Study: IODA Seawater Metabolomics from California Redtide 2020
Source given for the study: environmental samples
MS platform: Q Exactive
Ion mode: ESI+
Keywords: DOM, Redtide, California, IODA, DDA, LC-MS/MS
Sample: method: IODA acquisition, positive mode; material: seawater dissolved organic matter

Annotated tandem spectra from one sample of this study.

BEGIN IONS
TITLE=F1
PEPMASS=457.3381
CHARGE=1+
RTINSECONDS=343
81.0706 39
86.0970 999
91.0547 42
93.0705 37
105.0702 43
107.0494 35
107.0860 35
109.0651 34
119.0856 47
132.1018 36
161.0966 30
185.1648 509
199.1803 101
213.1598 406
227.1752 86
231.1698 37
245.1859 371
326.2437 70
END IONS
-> C23H45N4O5+; most likely C23H44N4O5 as [M+H]+. No structure assigned. (p = 0.95).
Annotated peaks: 86.0970 = C5H12N+ | 91.0547 = C7H7+ | 105.0702 = C8H9+ | 119.0856 = C9H11+ | 185.1648 = C10H21N2O+ | 199.1803 = C11H23N2O+ | 213.1598 = C11H21N2O2+ | 227.1752 = C12H23N2O2+ | 245.1859 = C12H25N2O3+ | 326.2437 = C17H32N3O3+

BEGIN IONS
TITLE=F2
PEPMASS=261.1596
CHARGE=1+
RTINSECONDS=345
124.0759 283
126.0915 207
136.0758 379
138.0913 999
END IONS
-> The ion is C15H21N2O2+. (p = 1.00).
Annotated peaks: 124.0759 = C7H10NO+ | 126.0915 = C7H12NO+ | 136.0758 = C8H10NO+ | 138.0913 = C8H12NO+

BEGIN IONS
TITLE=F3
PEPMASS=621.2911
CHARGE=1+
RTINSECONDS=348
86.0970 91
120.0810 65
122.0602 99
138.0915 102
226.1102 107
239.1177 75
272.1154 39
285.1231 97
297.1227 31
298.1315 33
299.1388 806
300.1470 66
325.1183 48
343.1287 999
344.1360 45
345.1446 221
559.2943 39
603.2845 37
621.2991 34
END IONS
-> C33H41N4O8+; most likely C33H40N4O8 as [M+H]+. No structure assigned. Likely class: Tetrapyrroles and derivatives. (p = 0.97).
Ranked candidates for C33H40N4O8 [M+H]+: C=CC1=C(C)C(=O)NC1(O)Cc1[nH]c(Cc2[nH]c3c(c2C)C(=O)CC3=C2NC(C(=O)O)C(C)C2CCC(=O)O)c(CC)c1CO: 0.16 | C=CC1=C(C)C(=O)NC1(O)Cc1[nH]c(Cc2[nH]c3c(c2C)C(=O)CC3=C2NC(CC(=O)O)C(C)C2CC(=O)O)c(CC)c1CO: 0.04 | none of these: 0.80
Annotated peaks: 86.0970 = C5H12N+ | 120.0810 = C8H10N+ | 122.0602 = C7H8NO+ | 138.0915 = C8H12NO+ | 226.1102 = C14H14N2O+• | 239.1177 = C15H15N2O+ | 285.1231 = C16H17N2O3+ | 299.1388 = C17H19N2O3+ | 325.1183 = C18H17N2O4+ | 343.1287 = C18H19N2O5+ | 345.1446 = C18H21N2O5+ | 621.2991 = C33H41N4O8+ (precursor)

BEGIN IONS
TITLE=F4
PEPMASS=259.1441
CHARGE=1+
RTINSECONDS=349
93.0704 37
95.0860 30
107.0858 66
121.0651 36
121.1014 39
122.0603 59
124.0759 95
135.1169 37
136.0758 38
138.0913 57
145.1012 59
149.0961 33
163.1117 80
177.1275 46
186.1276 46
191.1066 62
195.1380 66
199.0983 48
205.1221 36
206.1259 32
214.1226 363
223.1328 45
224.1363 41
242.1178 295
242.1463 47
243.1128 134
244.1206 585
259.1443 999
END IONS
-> The ion is C15H19N2O2+. Possibly formed in the source. (p = 0.98).
Annotated peaks: 93.0704 = C7H9+ | 95.0860 = C7H11+ | 107.0858 = C8H11+ | 121.0651 = C8H9O+ | 122.0603 = C7H8NO+ | 124.0759 = C7H10NO+ | 135.1169 = C10H15+ | 136.0758 = C8H10NO+ | 138.0913 = C8H12NO+ | 149.0961 = C10H13O+ | 163.1117 = C11H15O+ loss of C4H4N2O | 177.1275 = C12H17O+ loss of C3H2N2O | 186.1276 = C13H16N+ loss of C2H3NO2 | 191.1066 = C12H15O2+ loss of C3H4N2 | 205.1221 = C13H17O2+ loss of C2H2N2 | 214.1226 = C14H16NO+ loss of CH3NO | 242.1178 = C15H16NO2+ loss of NH3 | 243.1128 = C14H15N2O2+ loss of CH4 | 244.1206 = C14H16N2O2+• | 259.1443 = C15H19N2O2+ (precursor)

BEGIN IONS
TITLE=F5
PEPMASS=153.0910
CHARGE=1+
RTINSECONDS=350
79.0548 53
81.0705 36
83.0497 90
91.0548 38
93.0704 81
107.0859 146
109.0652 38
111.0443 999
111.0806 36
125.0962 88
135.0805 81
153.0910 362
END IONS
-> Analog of 2-Methyl-5-(prop-1-en-2-yl)cyclohex-3-enone (C=C(C)C1C=CC(C)C(=O)C1); mass difference +1.9793, +O -CH2. That gives C9H12O2 ([M+H]+). The formula is firmer than the structure.
Annotated peaks: 81.0705 = C6H9+ loss of C3H4O2 | 83.0497 = C5H7O+ loss of C4H6O | 91.0548 = C7H7+ loss of C2H6O2 | 93.0704 = C7H9+ loss of C2H4O2 | 107.0859 = C8H11+ loss of CH2O2 | 109.0652 = C7H9O+ loss of C2H4O | 111.0443 = C6H7O2+ loss of C3H6 | 111.0806 = C7H11O+ loss of C2H2O | 125.0962 = C8H13O+ loss of CO | 135.0805 = C9H11O+ loss of H2O | 153.0910 = C9H13O2+ (precursor)

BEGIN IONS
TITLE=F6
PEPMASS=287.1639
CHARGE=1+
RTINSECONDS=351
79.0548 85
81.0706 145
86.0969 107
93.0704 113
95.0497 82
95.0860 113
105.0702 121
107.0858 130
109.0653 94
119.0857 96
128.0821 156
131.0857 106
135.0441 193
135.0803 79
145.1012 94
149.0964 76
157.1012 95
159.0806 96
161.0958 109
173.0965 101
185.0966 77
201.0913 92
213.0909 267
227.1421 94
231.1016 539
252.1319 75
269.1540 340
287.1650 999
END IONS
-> Formula only (level 4): ion C18H23O3+; adduct uncertain.
Annotated peaks: 79.0548 = C6H7+ | 81.0706 = C6H9+ | 93.0704 = C7H9+ | 95.0497 = C6H7O+ | 95.0860 = C7H11+ | 105.0702 = C8H9+ | 107.0858 = C8H11+ | 109.0653 = C7H9O+ | 119.0857 = C9H11+ | 135.0441 = C8H7O2+ | 135.0803 = C9H11O+ | 149.0964 = C10H13O+ | 157.1012 = C12H13+ | 159.0806 = C11H11O+ | 161.0958 = C11H13O+ | 173.0965 = C12H13O+ | 185.0966 = C13H13O+ | 201.0913 = C13H13O2+ loss of C5H10O | 213.0909 = C14H13O2+ loss of C4H10O | 231.1016 = C14H15O3+ loss of C4H8 | 269.1540 = C18H21O2+ loss of H2O | 287.1650 = C18H23O3+ (precursor)

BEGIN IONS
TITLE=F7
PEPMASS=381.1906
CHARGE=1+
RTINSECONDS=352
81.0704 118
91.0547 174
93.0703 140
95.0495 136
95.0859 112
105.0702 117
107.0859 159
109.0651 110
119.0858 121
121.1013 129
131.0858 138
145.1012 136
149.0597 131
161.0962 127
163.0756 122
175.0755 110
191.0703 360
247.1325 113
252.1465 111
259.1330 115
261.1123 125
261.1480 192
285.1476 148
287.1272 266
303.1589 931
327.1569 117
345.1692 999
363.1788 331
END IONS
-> No confident match or formula.

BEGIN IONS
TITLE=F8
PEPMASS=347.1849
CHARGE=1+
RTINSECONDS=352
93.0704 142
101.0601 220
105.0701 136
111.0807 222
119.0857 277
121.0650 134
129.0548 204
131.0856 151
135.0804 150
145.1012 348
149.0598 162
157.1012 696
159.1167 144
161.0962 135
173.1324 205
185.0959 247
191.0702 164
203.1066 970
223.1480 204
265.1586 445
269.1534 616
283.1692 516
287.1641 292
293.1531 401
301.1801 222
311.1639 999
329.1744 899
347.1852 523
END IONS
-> The ion is C20H27O5+. (p = 1.00).
Annotated peaks: 93.0704 = C7H9+ | 101.0601 = C5H9O2+ | 105.0701 = C8H9+ | 111.0807 = C7H11O+ | 119.0857 = C9H11+ | 121.0650 = C8H9O+ | 129.0548 = C6H9O3+ | 135.0804 = C9H11O+ | 149.0598 = C9H9O2+ | 157.1012 = C12H13+ | 159.1167 = C12H15+ | 161.0962 = C11H13O+ | 173.1324 = C13H17+ | 185.0959 = C13H13O+ | 191.0702 = C11H11O3+ | 203.1066 = C13H15O2+ | 223.1480 = C17H19+ | 265.1586 = C19H21O+ loss of CH6O4 | 269.1534 = C18H21O2+ loss of C2H6O3 | 283.1692 = C19H23O2+ loss of CH2O2 + H2O | 287.1641 = C18H23O3+ loss of C2H4O2 | 293.1531 = C20H21O2+ loss of 3 H2O | 301.1801 = C19H25O3+ loss of CH2O2 | 311.1639 = C20H23O3+ loss of 2 H2O | 329.1744 = C20H25O4+ loss of H2O | 347.1852 = C20H27O5+ (precursor)

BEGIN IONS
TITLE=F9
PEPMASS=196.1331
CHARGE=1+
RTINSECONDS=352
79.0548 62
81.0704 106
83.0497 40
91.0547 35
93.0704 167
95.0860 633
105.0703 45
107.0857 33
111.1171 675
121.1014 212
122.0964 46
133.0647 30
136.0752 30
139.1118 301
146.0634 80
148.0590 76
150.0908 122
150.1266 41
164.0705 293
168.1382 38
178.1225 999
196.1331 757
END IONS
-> The ion is C11H18NO2+. (p = 0.96).
Annotated peaks: 79.0548 = C6H7+ | 81.0704 = C6H9+ | 83.0497 = C5H7O+ | 93.0704 = C7H9+ | 95.0860 = C7H11+ | 105.0703 = C8H9+ loss of C3H9NO2 | 111.1171 = C8H15+ loss of C3H3NO2 | 122.0964 = C8H12N+ loss of C3H6O2 | 139.1118 = C9H15O+ loss of C2H3NO | 150.0908 = C9H12NO+ loss of C2H6O | 178.1225 = C11H16NO+ loss of H2O | 196.1331 = C11H18NO2+ (precursor)

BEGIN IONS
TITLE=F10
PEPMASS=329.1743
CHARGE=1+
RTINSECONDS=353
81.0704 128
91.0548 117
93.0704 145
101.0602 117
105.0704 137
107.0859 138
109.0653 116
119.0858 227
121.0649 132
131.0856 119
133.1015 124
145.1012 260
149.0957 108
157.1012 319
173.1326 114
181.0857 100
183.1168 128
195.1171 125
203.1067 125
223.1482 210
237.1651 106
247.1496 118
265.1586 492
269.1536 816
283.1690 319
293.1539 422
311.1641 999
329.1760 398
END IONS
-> The ion is C20H25O4+. (p = 1.00).
Annotated peaks: 81.0704 = C6H9+ | 91.0548 = C7H7+ | 93.0704 = C7H9+ | 101.0602 = C5H9O2+ | 105.0704 = C8H9+ | 107.0859 = C8H11+ | 109.0653 = C7H9O+ | 119.0858 = C9H11+ | 121.0649 = C8H9O+ | 149.0957 = C10H13O+ | 157.1012 = C12H13+ | 173.1326 = C13H17+ | 181.0857 = C10H13O3+ | 183.1168 = C14H15+ | 195.1171 = C15H15+ | 203.1067 = C13H15O2+ | 223.1482 = C17H19+ | 265.1586 = C19H21O+ loss of CH2O2 + H2O | 269.1536 = C18H21O2+ loss of C2H4O2 | 283.1690 = C19H23O2+ loss of CH2O2 | 293.1539 = C20H21O2+ loss of 2 H2O | 311.1641 = C20H23O3+ loss of H2O | 329.1760 = C20H25O4+ (precursor)

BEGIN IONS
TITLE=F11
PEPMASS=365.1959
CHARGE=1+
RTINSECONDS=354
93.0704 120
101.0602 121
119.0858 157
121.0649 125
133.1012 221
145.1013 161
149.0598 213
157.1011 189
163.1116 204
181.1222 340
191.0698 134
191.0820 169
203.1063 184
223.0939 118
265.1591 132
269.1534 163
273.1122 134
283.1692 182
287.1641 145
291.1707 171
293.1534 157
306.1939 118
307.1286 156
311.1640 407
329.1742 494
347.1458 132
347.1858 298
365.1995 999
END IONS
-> Unknown.

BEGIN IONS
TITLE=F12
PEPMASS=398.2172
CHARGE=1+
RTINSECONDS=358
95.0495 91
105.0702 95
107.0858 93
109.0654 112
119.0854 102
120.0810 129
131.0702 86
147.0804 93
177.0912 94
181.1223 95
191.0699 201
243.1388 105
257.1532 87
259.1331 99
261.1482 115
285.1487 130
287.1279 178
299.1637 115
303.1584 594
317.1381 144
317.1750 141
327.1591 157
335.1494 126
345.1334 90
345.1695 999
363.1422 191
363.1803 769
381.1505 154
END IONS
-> C20H32NO7+; most likely C20H28O7 as [M+NH4]+. No structure assigned. (p = 0.96).
Annotated peaks: 95.0495 = C6H7O+ | 105.0702 = C8H9+ | 107.0858 = C8H11+ | 109.0654 = C7H9O+ | 119.0854 = C9H11+ | 131.0702 = C6H11O3+ | 147.0804 = C10H11O+ | 177.0912 = C11H13O2+ | 181.1223 = C11H17O2+ | 191.0699 = C11H11O3+ | 257.1532 = C17H21O2+ | 261.1482 = C16H21O3+ | 285.1487 = C18H21O3+ | 287.1279 = C17H19O4+ | 299.1637 = C19H23O3+ loss of CH9NO4 | 303.1584 = C18H23O4+ loss of C2H9NO3 | 317.1381 = C18H21O5+ loss of C2H11NO2 | 317.1750 = C19H25O4+ loss of CH7NO3 | 327.1591 = C20H23O4+ loss of H9NO3 | 335.1494 = C18H23O6+ loss of C2H9NO | 345.1695 = C20H25O5+ loss of 2 H2O + NH3 | 363.1803 = C20H27O6+ loss of H2O + NH3

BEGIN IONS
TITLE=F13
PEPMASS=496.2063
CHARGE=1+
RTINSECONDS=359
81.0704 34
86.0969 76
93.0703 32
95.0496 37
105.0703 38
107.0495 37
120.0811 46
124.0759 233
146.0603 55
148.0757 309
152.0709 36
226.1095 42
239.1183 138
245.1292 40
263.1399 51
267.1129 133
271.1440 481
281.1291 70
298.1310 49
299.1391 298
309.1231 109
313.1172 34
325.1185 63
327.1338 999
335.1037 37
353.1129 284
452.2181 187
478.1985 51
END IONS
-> C26H30N3O7+; most likely C26H29N3O7 as [M+H]+. No structure assigned. Likely class: Tetrapyrroles and derivatives. (p = 0.91).
Annotated peaks: 86.0969 = C5H12N+ | 120.0811 = C8H10N+ | 124.0759 = C7H10NO+ | 146.0603 = C9H8NO+ | 148.0757 = C9H10NO+ | 239.1183 = C15H15N2O+ | 245.1292 = C14H17N2O2+ | 263.1399 = C14H19N2O3+ | 267.1129 = C16H15N2O2+ | 271.1440 = C16H19N2O2+ | 281.1291 = C17H17N2O2+ | 299.1391 = C17H19N2O3+ | 309.1231 = C18H17N2O3+ | 325.1185 = C18H17N2O4+ | 327.1338 = C18H19N2O4+ | 353.1129 = C19H17N2O5+ | 452.2181 = C25H30N3O5+ loss of CO2 | 478.1985 = C26H28N3O6+ loss of H2O

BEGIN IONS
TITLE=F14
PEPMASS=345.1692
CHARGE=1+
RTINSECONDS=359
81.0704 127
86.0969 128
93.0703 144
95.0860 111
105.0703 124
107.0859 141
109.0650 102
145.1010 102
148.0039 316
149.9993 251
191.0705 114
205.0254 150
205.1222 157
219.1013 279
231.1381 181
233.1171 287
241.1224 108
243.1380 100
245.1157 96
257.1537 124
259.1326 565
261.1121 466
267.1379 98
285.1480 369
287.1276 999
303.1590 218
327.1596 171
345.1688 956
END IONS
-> Formula only (level 4): ion C20H25O5+; adduct uncertain. May be an in-source fragment of F12.
Annotated peaks: 81.0704 = C6H9+ | 93.0703 = C7H9+ | 95.0860 = C7H11+ | 105.0703 = C8H9+ | 107.0859 = C8H11+ | 109.0650 = C7H9O+ | 191.0705 = C11H11O3+ | 205.1222 = C13H17O2+ | 219.1013 = C13H15O3+ | 231.1381 = C15H19O2+ | 233.1171 = C14H17O3+ | 241.1224 = C16H17O2+ | 243.1380 = C16H19O2+ | 257.1537 = C17H21O2+ loss of C3H4O3 | 259.1326 = C16H19O3+ loss of C4H6O2 | 261.1121 = C15H17O4+ loss of C5H8O | 267.1379 = C18H19O2+ loss of C2H6O3 | 285.1480 = C18H21O3+ loss of C2H4O2 | 287.1276 = C17H19O4+ loss of C3H6O | 303.1590 = C18H23O4+ loss of C2H2O | 327.1596 = C20H23O4+ loss of H2O | 345.1688 = C20H25O5+ (precursor)

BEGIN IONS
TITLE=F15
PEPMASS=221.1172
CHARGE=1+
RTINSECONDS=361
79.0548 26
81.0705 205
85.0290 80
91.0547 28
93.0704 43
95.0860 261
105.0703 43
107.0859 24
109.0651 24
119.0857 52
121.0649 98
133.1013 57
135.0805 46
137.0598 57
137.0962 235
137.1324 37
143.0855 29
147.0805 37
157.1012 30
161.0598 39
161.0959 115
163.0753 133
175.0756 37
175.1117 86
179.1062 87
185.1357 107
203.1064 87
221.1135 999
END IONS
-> No annotation.

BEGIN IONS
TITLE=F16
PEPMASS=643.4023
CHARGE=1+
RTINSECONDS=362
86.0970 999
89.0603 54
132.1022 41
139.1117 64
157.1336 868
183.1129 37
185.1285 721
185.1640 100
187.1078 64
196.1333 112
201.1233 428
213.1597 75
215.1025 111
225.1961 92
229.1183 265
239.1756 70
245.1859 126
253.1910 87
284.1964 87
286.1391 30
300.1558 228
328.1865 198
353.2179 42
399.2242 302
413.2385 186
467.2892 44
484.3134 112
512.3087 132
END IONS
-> C30H55N6O9+; most likely C30H54N6O9 as [M+H]+. No structure assigned. Likely class: Carboxylic acids and derivatives. (p = 0.99).
Annotated peaks: 86.0970 = C5H12N+ | 89.0603 = C4H9O2+ | 132.1022 = C6H14NO2+ | 139.1117 = C9H15O+ | 157.1336 = C8H17N2O+ | 185.1285 = C9H17N2O2+ | 187.1078 = C8H15N2O3+ | 196.1333 = C11H18NO2+ | 201.1233 = C9H17N2O3+ | 213.1597 = C11H21N2O2+ | 215.1025 = C9H15N2O4+ | 225.1961 = C13H25N2O+ | 229.1183 = C10H17N2O4+ | 239.1756 = C13H23N2O2+ | 245.1859 = C12H25N2O3+ | 253.1910 = C14H25N2O2+ | 284.1964 = C14H26N3O3+ | 300.1558 = C13H22N3O5+ | 328.1865 = C15H26N3O5+ | 399.2242 = C18H31N4O6+ | 413.2385 = C19H33N4O6+ | 484.3134 = C23H42N5O6+ | 512.3087 = C24H42N5O7+

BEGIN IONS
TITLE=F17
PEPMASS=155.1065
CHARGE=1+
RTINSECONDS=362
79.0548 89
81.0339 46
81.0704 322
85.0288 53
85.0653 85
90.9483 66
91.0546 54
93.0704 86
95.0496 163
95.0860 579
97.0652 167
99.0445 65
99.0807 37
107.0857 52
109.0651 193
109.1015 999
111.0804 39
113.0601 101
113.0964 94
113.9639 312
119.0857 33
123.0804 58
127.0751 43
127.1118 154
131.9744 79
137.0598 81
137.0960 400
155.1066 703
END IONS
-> The ion is C9H15O2+. (p = 1.00).
Annotated peaks: 79.0548 = C6H7+ loss of C3H8O2 | 81.0339 = C5H5O+ loss of C4H10O | 81.0704 = C6H9+ loss of C3H6O2 | 85.0288 = C4H5O2+ loss of C5H10 | 85.0653 = C5H9O+ loss of C4H6O | 91.0546 = C7H7+ loss of C2H8O2 | 93.0704 = C7H9+ loss of C2H6O2 | 95.0496 = C6H7O+ loss of C3H8O | 95.0860 = C7H11+ loss of C2H4O2 | 97.0652 = C6H9O+ loss of C3H6O | 99.0445 = C5H7O2+ loss of C4H8 | 107.0857 = C8H11+ loss of CH4O2 | 109.0651 = C7H9O+ loss of C2H6O | 109.1015 = C8H13+ loss of CH2O2 | 113.0601 = C6H9O2+ loss of C3H6 | 113.0964 = C7H13O+ loss of C2H2O | 123.0804 = C8H11O+ loss of CH4O | 127.0751 = C7H11O2+ loss of C2H4 | 127.1118 = C8H15O+ loss of CO | 137.0960 = C9H13O+ loss of H2O | 155.1066 = C9H15O2+ (precursor)

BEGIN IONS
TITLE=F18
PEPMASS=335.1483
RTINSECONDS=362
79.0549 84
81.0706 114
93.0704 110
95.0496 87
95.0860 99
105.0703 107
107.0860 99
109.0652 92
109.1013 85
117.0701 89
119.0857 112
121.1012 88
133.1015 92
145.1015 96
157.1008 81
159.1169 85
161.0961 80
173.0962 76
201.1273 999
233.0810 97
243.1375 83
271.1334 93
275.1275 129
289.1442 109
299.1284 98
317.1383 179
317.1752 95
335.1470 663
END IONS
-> Unknown.

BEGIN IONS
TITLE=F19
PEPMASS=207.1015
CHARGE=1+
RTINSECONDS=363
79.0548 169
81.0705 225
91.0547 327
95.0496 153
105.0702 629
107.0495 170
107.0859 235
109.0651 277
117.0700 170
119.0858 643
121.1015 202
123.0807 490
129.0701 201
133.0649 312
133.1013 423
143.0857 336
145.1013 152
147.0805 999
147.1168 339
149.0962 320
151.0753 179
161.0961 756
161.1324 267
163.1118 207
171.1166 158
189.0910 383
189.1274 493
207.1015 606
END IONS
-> The ion is C12H15O3+. (p = 1.00).
Annotated peaks: 79.0548 = C6H7+ | 81.0705 = C6H9+ | 91.0547 = C7H7+ | 95.0496 = C6H7O+ | 105.0702 = C8H9+ | 107.0495 = C7H7O+ | 107.0859 = C8H11+ | 109.0651 = C7H9O+ loss of C5H6O2 | 117.0700 = C9H9+ loss of C3H6O3 | 119.0858 = C9H11+ loss of C3H4O3 | 123.0807 = C8H11O+ loss of C4H4O2 | 129.0701 = C10H9+ loss of C2H6O3 | 133.0649 = C9H9O+ loss of C3H6O2 | 143.0857 = C11H11+ loss of CH2O2 + H2O | 147.0805 = C10H11O+ loss of C2H4O2 | 149.0962 = C10H13O+ loss of C2H2O2 | 151.0753 = C9H11O2+ loss of C3H4O | 161.0961 = C11H13O+ loss of CH2O2 | 163.1118 = C11H15O+ loss of CO2 | 189.0910 = C12H13O2+ loss of H2O | 207.1015 = C12H15O3+ (precursor)

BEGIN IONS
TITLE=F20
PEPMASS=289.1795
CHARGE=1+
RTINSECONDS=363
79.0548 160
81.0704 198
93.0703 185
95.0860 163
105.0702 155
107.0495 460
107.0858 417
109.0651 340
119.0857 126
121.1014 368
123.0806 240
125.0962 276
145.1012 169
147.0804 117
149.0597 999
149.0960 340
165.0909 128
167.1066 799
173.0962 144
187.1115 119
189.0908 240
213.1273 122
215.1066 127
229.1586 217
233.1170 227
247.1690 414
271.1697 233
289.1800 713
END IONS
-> The ion is C18H25O3+. (p = 1.00).
Annotated peaks: 79.0548 = C6H7+ | 81.0704 = C6H9+ | 93.0703 = C7H9+ | 95.0860 = C7H11+ | 105.0702 = C8H9+ | 107.0495 = C7H7O+ | 107.0858 = C8H11+ | 109.0651 = C7H9O+ | 119.0857 = C9H11+ | 123.0806 = C8H11O+ | 125.0962 = C8H13O+ | 147.0804 = C10H11O+ | 149.0597 = C9H9O2+ | 149.0960 = C10H13O+ | 165.0909 = C10H13O2+ | 167.1066 = C10H15O2+ | 173.0962 = C12H13O+ | 187.1115 = C13H15O+ | 189.0908 = C12H13O2+ | 213.1273 = C15H17O+ loss of C3H8O2 | 215.1066 = C14H15O2+ loss of C4H10O | 229.1586 = C16H21O+ loss of C2H4O2 | 233.1170 = C14H17O3+ loss of C4H8 | 247.1690 = C16H23O2+ loss of C2H2O | 271.1697 = C18H23O2+ loss of H2O | 289.1800 = C18H25O3+ (precursor)

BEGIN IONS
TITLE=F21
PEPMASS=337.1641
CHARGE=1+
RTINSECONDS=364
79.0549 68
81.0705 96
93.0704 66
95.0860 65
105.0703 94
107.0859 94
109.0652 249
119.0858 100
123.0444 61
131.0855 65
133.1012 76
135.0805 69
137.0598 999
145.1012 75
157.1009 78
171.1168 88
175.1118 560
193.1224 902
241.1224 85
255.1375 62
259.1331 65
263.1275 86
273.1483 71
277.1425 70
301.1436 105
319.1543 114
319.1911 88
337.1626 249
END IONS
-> C18H25O6+; most likely C18H24O6 as [M+H]+. No structure assigned. (p = 0.77).
Annotated peaks: 79.0549 = C6H7+ | 81.0705 = C6H9+ | 93.0704 = C7H9+ | 95.0860 = C7H11+ | 105.0703 = C8H9+ | 107.0859 = C8H11+ | 109.0652 = C7H9O+ | 119.0858 = C9H11+ | 123.0444 = C7H7O2+ | 135.0805 = C9H11O+ | 137.0598 = C8H9O2+ | 157.1009 = C12H13+ | 171.1168 = C13H15+ | 175.1118 = C12H15O+ | 193.1224 = C12H17O2+ | 241.1224 = C16H17O2+ loss of C2H8O4 | 255.1375 = C17H19O2+ loss of CH6O4 | 259.1331 = C16H19O3+ loss of C2H6O3 | 263.1275 = C15H19O4+ loss of C3H6O2 | 273.1483 = C17H21O3+ loss of CH2O2 + H2O | 301.1436 = C18H21O4+ loss of 2 H2O | 319.1543 = C18H23O5+ loss of H2O | 337.1626 = C18H25O6+ (precursor)

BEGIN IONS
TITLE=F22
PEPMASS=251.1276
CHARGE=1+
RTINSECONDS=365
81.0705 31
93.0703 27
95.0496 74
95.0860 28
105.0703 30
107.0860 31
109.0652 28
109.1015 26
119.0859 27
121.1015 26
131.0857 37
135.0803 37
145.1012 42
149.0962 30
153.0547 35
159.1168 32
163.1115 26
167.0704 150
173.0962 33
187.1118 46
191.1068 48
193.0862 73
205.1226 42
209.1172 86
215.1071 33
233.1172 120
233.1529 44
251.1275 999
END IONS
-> C14H19O4+; most likely C14H18O4 as [M+H]+. No structure assigned. (p = 0.78).
Annotated peaks: 81.0705 = C6H9+ | 93.0703 = C7H9+ | 95.0496 = C6H7O+ | 95.0860 = C7H11+ | 105.0703 = C8H9+ | 107.0860 = C8H11+ | 109.0652 = C7H9O+ | 109.1015 = C8H13+ | 119.0859 = C9H11+ | 135.0803 = C9H11O+ | 149.0962 = C10H13O+ | 153.0547 = C8H9O3+ loss of C6H10O | 159.1168 = C12H15+ loss of C2H4O4 | 163.1115 = C11H15O+ loss of C3H4O3 | 167.0704 = C9H11O3+ loss of C5H8O | 173.0962 = C12H13O+ loss of C2H6O3 | 187.1118 = C13H15O+ loss of CH2O2 + H2O | 191.1068 = C12H15O2+ loss of C2H4O2 | 193.0862 = C11H13O3+ loss of C3H6O | 205.1226 = C13H17O2+ loss of CH2O2 | 209.1172 = C12H17O3+ loss of C2H2O | 215.1071 = C14H15O2+ loss of 2 H2O | 233.1172 = C14H17O3+ loss of H2O | 251.1275 = C14H19O4+ (precursor)
